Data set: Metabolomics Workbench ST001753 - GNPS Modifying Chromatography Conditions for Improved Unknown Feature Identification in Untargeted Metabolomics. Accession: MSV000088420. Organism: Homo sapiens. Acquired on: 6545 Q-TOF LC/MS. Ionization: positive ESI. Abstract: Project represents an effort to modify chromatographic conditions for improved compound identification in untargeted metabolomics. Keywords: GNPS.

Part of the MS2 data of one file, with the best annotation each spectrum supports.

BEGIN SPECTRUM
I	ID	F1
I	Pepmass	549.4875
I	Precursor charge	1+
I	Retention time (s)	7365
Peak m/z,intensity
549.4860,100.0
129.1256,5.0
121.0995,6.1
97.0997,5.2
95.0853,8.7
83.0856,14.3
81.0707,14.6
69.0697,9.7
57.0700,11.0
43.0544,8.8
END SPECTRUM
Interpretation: The ion is C35H65O4+. Estimated probability 0.98.
Fragment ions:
43.0544 = C3H7+
57.0700 = C4H9+
69.0697 = C5H9+
81.0707 = C6H9+
83.0856 = C6H11+
95.0853 = C7H11+
549.4860 = C35H65O4+ precursor

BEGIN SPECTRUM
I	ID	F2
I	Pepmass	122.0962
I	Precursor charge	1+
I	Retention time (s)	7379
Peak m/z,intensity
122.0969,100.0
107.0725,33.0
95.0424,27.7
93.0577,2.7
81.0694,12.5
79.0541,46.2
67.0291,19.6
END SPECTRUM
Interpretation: Ion C8H12N+, likely [M+H]+ of C8H11N; structure open. Estimated probability 0.99.
Ranked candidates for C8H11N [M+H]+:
2,4,6-Trimethylpyridine, Cc1cc(C)nc(C)c1 20%
3,5-Xylidine, Cc1cc(C)cc(N)c1 7%
2,6-Xylidine, Cc1cccc(C)c1N 5%
2,3,6-trimethylpyridine, Cc1ccc(C)c(C)n1 3%
2,3-Xylidine, Cc1cccc(N)c1C 3%
other 62%
Fragment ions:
79.0541 = C6H7+ loss of C2H5N
81.0694 = C6H9+ loss of C2H3N
107.0725 = C7H9N+•
122.0969 = C8H12N+ precursor

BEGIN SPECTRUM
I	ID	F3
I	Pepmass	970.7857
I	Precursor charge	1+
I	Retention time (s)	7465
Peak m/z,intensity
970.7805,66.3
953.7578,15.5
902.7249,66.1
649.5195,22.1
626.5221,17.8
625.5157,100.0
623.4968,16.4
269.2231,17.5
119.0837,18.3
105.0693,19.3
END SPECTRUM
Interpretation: The ion is C63H104NO6+. Likely class: Glycerolipids. Estimated probability 0.99.
Fragment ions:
105.0693 = C8H9+
625.5157 = C41H69O4+
649.5195 = C43H69O4+
902.7249 = C58H96NO6+ loss of C5H8
953.7578 = C63H101O6+ loss of NH3
970.7805 = C63H104NO6+ precursor

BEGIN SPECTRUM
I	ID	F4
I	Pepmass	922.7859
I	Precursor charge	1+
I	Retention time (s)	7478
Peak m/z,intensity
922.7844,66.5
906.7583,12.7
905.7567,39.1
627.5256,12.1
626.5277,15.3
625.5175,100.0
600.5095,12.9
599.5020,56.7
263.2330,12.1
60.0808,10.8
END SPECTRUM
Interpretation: The ion is C59H104NO6+. Likely class: Glycerolipids. Estimated probability 0.99.
Fragment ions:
599.5020 = C39H67O4+
600.5095 = C39H68O4+•
625.5175 = C41H69O4+
626.5277 = C41H70O4+•
905.7567 = C59H101O6+ loss of NH3
922.7844 = C59H104NO6+ precursor

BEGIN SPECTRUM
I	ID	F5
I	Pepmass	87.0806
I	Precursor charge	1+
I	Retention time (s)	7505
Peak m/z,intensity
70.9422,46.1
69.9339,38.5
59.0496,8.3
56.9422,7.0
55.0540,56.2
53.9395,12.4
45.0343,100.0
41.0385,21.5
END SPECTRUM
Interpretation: Ion C5H11O+, likely [M+H]+ of C5H10O; structure open. Estimated probability 0.97.
Fragment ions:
41.0385 = C3H5+ loss of C2H6O
45.0343 = C2H5O+ loss of C3H6
55.0540 = C4H7+ loss of CH4O
59.0496 = C3H7O+ loss of C2H4

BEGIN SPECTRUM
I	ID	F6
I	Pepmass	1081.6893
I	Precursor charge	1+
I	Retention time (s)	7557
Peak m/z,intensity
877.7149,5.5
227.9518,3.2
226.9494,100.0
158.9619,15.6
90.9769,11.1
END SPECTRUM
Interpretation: No annotation.

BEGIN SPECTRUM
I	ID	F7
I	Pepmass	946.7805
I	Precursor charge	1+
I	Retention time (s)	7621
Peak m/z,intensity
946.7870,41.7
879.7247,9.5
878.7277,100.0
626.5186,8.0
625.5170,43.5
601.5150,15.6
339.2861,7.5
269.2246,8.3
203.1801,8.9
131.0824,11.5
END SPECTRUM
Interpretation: triacylglycerol; TG 58:9; C61H100O6; [M+NH4]+.
Fragment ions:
625.5170 = C41H69O4+
946.7870 = C61H104NO6+ precursor

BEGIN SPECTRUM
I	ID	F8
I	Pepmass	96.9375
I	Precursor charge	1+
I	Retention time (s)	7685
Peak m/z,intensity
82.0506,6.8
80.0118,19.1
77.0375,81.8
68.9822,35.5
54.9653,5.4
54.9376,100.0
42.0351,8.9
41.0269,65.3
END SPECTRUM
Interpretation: Unassigned.
